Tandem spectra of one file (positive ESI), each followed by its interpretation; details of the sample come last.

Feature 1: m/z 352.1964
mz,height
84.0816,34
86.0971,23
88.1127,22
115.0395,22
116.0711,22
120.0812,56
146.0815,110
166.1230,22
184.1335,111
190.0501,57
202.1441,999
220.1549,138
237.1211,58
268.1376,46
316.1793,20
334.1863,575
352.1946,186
Likely formula C15H29NO8 ([M+H]+, ion C15H30NO8+). tR 71 s.
Assigned peaks: 352.1946 C15H30NO8+ (precursor); 334.1863 C15H28NO7+ (loss of H2O); 220.1549 C10H22NO4+; 202.1441 C10H20NO3+; 190.0501 C10H8NO3+; 184.1335 C10H18NO2+; 146.0815 C6H12NO3+; 120.0812 C8H10N+

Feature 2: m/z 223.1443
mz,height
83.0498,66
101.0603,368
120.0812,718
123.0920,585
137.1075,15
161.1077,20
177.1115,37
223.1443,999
Ion formula C12H19N2O2+; adduct and structure open. tR 72 s.
Assigned peaks: 223.1443 C12H19N2O2+ (precursor); 123.0920 C7H11N2+; 120.0812 C8H10N+; 101.0603 C5H9O2+; 83.0498 C5H7O+

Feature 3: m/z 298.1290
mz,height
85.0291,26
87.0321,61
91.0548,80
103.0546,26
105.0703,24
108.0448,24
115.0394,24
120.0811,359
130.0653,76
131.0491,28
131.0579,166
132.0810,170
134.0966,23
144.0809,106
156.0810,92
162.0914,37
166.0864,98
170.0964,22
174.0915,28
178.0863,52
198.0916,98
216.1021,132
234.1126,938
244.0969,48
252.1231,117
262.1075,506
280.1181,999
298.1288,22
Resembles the [M+H]+ spectrum of a known compound (O=CC(NC(Cc1ccccc1)C(=O)O)C(O)C(O)C(O)CO, m/z 328.1391); the precursor differs by -CH2O. Ion C14H20NO6+, neutral C14H19NO6. The formula is firmer than the structure. tR 73 s.
Assigned peaks: 298.1288 C14H20NO6+ (precursor); 280.1181 C14H18NO5+ (loss of H2O); 262.1075 C14H16NO4+ (loss of 2 H2O); 252.1231 C13H18NO4+ (loss of CH2O2); 244.0969 C14H14NO3+ (loss of 3 H2O); 234.1126 C13H16NO3+ (loss of CH2O2 + H2O); 216.1021 C13H14NO2+ (loss of CH6O4); 198.0916 C13H12NO+; 178.0863 C10H12NO2+; 174.0915 C11H12NO+; 170.0964 C12H12N+; 166.0864 C9H12NO2+; 162.0914 C10H12NO+; 156.0810 C11H10N+; 144.0809 C10H10N+; 132.0810 C9H10N+; 131.0491 C9H7O+; 130.0653 C9H8N+; 120.0811 C8H10N+; 105.0703 C8H9+; 103.0546 C8H7+; 91.0548 C7H7+; 85.0291 C4H5O2+

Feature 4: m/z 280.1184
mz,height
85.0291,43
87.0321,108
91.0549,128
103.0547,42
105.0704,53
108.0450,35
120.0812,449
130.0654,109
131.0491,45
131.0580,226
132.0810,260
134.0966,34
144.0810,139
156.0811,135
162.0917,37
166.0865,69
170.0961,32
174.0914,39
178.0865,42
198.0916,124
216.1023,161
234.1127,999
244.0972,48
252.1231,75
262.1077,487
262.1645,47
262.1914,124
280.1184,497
Ion formula C14H18NO5+; adduct and structure open. tR 73 s.
Assigned peaks: 280.1184 C14H18NO5+ (precursor); 262.1077 C14H16NO4+ (loss of H2O); 252.1231 C13H18NO4+ (loss of CO); 244.0972 C14H14NO3+ (loss of 2 H2O); 234.1127 C13H16NO3+ (loss of CH2O2); 216.1023 C13H14NO2+ (loss of CH2O2 + H2O); 198.0916 C13H12NO+ (loss of CH6O4); 178.0865 C10H12NO2+; 166.0865 C9H12NO2+; 156.0811 C11H10N+; 144.0810 C10H10N+; 132.0810 C9H10N+; 131.0491 C9H7O+; 130.0654 C9H8N+; 120.0812 C8H10N+; 105.0704 C8H9+; 103.0547 C8H7+; 91.0549 C7H7+; 85.0291 C4H5O2+

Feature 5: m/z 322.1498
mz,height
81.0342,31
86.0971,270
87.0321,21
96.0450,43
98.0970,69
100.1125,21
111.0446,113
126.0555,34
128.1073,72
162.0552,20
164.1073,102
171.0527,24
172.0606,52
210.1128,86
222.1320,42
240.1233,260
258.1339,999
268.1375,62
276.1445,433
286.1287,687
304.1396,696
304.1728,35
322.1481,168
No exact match. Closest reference: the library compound, CC(C)(C)C(N)C(=O)OCC(=O)C(O)C(O)C(O)CO ([M+H]+ 294.1547), shifted by +27.9949 (+CO). Ion C13H24NO8+, neutral C13H23NO8. The scaffold is a hypothesis. tR 73 s.
Assigned peaks: 322.1481 C13H24NO8+ (precursor); 304.1396 C13H22NO7+ (loss of H2O); 286.1287 C13H20NO6+ (loss of 2 H2O); 276.1445 C12H22NO6+ (loss of CH2O2); 258.1339 C12H20NO5+ (loss of CH2O2 + H2O); 240.1233 C12H18NO4+ (loss of CH6O4); 210.1128 C11H16NO3+; 164.1073 C10H14NO+; 128.1073 C7H14NO+; 98.0970 C6H12N+; 86.0971 C5H12N+

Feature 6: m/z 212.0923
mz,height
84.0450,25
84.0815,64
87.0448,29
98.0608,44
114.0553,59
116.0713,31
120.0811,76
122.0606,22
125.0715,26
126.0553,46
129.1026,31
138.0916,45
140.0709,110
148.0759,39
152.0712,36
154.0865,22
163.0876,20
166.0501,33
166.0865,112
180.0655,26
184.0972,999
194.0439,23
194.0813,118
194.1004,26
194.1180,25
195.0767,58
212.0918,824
Likely formula C10H13NO4 ([M+H]+, ion C10H14NO4+). tR 74 s.
Assigned peaks: 212.0918 C10H14NO4+ (precursor); 194.0813 C10H12NO3+ (loss of H2O); 184.0972 C9H14NO3+ (loss of CO); 166.0865 C9H12NO2+ (loss of CH2O2); 140.0709 C7H10NO2+ (loss of C3H4O2); 138.0916 C8H12NO+ (loss of C2H2O3); 126.0553 C6H8NO2+ (loss of C4H6O2); 120.0811 C8H10N+ (loss of C2H4O4); 114.0553 C5H8NO2+ (loss of C5H6O2); 98.0608 C5H8NO+; 84.0815 C5H10N+

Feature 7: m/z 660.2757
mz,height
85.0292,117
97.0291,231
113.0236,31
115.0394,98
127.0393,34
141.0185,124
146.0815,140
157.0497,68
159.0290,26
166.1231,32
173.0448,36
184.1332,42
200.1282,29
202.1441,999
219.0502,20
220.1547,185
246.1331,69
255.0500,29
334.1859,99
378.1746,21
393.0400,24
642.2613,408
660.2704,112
Ion C33H40F2N3O9+; neutral C33H39F2N3O9, RDBE 15; structure open. tR 75 s.
Assigned peaks: 660.2704 C33H40F2N3O9+ (precursor); 642.2613 C33H38F2N3O8+ (loss of H2O); 246.1331 C11H20NO5+; 220.1547 C10H22NO4+; 202.1441 C10H20NO3+; 184.1332 C10H18NO2+; 157.0497 C7H9O4+; 146.0815 C6H12NO3+; 141.0185 C6H5O4+; 115.0394 C5H7O3+; 85.0292 C4H5O2+

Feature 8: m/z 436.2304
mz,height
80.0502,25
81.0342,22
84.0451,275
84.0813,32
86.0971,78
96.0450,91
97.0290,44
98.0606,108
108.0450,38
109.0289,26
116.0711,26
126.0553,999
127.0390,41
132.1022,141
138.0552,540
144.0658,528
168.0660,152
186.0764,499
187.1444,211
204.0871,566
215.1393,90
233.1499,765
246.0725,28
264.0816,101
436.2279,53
Likely formula C18H33N3O9 ([M+H]+, ion C18H34N3O9+). tR 75 s.
Structure candidates for C18H33N3O9 [M+H]+, most likely first: 0.10 CC(=O)NC1C(OC(C)C(N)C(=O)NC(CC(C)C)C(=O)O)OC(CO)C(O)C1O (in silico); 0.06 CCC(C)C(NC(=O)C(N)C(C)OC1OC(CO)C(O)C(O)C1NC(C)=O)C(=O)O (in silico); 0.84 not listed
Assigned peaks: 436.2279 C18H34N3O9+ (precursor); 233.1499 C10H21N2O4+; 215.1393 C10H19N2O3+; 204.0871 C8H14NO5+; 187.1444 C9H19N2O2+; 186.0764 C8H12NO4+; 168.0660 C8H10NO3+; 144.0658 C6H10NO3+; 138.0552 C7H8NO2+; 132.1022 C6H14NO2+; 127.0390 C6H7O3+; 126.0553 C6H8NO2+; 98.0606 C5H8NO+; 97.0290 C5H5O2+; 96.0450 C5H6NO+; 86.0971 C5H12N+; 84.0451 C4H6NO+

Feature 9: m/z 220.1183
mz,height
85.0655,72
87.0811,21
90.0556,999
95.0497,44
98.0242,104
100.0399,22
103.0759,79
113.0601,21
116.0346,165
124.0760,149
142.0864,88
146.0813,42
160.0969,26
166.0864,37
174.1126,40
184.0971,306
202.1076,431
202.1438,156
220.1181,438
C9H17NO5, seen as [M+H]+. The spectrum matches pantothenic acid, C(O)(C(=O)NCCC(=O)O)C(C)(C)CO (MSI level 2). tR 78 s.
Assigned peaks: 220.1181 C9H18NO5+ (precursor); 202.1076 C9H16NO4+ (loss of H2O); 184.0971 C9H14NO3+ (loss of 2 H2O); 174.1126 C8H16NO3+ (loss of CH2O2); 166.0864 C9H12NO2+ (loss of 3 H2O); 160.0969 C7H14NO3+ (piece *CNC(=O)C(O)C(C)(C)CO); 142.0864 C7H12NO2+ (loss of C2H6O3); 124.0760 C7H10NO+ (loss of C2H8O4); 116.0346 C4H6NO3+ (piece *C(=O)NCCC(=O)O); 113.0601 C6H9O2+; 103.0759 C5H11O2+ (piece *C(O)C(C)(C)CO); 100.0399 C4H6NO2+; 98.0242 C4H4NO2+; 95.0497 C6H7O+; 90.0556 C3H8NO2+; 87.0811 C5H11O+; 85.0655 C5H9O+

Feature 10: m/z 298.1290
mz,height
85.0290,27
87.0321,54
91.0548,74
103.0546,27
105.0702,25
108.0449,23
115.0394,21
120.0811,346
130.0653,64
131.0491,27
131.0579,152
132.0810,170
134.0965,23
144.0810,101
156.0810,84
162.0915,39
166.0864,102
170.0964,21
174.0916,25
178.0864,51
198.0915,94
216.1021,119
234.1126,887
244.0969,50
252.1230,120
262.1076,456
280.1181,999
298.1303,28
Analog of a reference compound (O=CC(NC(Cc1ccccc1)C(=O)O)C(O)C(O)C(O)CO); mass difference -30.0106, -CH2O. That gives C14H19NO6 ([M+H]+). The formula is firmer than the structure. tR 78 s.
Assigned peaks: 298.1303 C14H20NO6+ (precursor); 280.1181 C14H18NO5+ (loss of H2O); 262.1076 C14H16NO4+ (loss of 2 H2O); 252.1230 C13H18NO4+ (loss of CH2O2); 244.0969 C14H14NO3+ (loss of 3 H2O); 234.1126 C13H16NO3+ (loss of CH2O2 + H2O); 216.1021 C13H14NO2+ (loss of CH6O4); 198.0915 C13H12NO+; 178.0864 C10H12NO2+; 174.0916 C11H12NO+; 170.0964 C12H12N+; 166.0864 C9H12NO2+; 162.0915 C10H12NO+; 156.0810 C11H10N+; 144.0810 C10H10N+; 132.0810 C9H10N+; 131.0491 C9H7O+; 130.0653 C9H8N+; 120.0811 C8H10N+; 105.0702 C8H9+; 103.0546 C8H7+; 91.0548 C7H7+; 85.0290 C4H5O2+

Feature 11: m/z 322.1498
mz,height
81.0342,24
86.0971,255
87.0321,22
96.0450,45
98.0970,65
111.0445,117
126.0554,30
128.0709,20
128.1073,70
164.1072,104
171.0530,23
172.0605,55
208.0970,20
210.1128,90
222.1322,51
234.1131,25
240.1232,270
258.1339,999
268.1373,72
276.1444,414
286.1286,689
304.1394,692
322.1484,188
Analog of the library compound (CC(C)(C)C(N)C(=O)OCC(=O)C(O)C(O)C(O)CO); mass difference +27.9949, +CO. Ion C13H24NO8+, neutral C13H23NO8. The formula is firmer than the structure. tR 79 s.
Assigned peaks: 322.1484 C13H24NO8+ (precursor); 304.1394 C13H22NO7+ (loss of H2O); 286.1286 C13H20NO6+ (loss of 2 H2O); 276.1444 C12H22NO6+ (loss of CH2O2); 258.1339 C12H20NO5+ (loss of CH2O2 + H2O); 240.1232 C12H18NO4+ (loss of CH6O4); 210.1128 C11H16NO3+; 164.1072 C10H14NO+; 128.1073 C7H14NO+; 98.0970 C6H12N+; 86.0971 C5H12N+

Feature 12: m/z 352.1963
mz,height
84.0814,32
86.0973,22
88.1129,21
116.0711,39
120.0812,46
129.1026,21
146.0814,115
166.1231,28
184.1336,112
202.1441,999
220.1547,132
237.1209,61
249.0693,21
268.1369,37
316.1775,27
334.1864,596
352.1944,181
Likely formula C15H29NO8 ([M+H]+, ion C15H30NO8+). tR 80 s.
Assigned peaks: 352.1944 C15H30NO8+ (precursor); 334.1864 C15H28NO7+ (loss of H2O); 220.1547 C10H22NO4+; 202.1441 C10H20NO3+; 184.1336 C10H18NO2+; 146.0814 C6H12NO3+; 120.0812 C8H10N+

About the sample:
Species: Mus musculus
Acquired on: Q Exactive
Study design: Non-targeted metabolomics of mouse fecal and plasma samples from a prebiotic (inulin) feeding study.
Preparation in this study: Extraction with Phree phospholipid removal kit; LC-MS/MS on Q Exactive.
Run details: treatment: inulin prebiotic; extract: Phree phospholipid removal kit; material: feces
Project: Plasma and Fecal Samples
Accession: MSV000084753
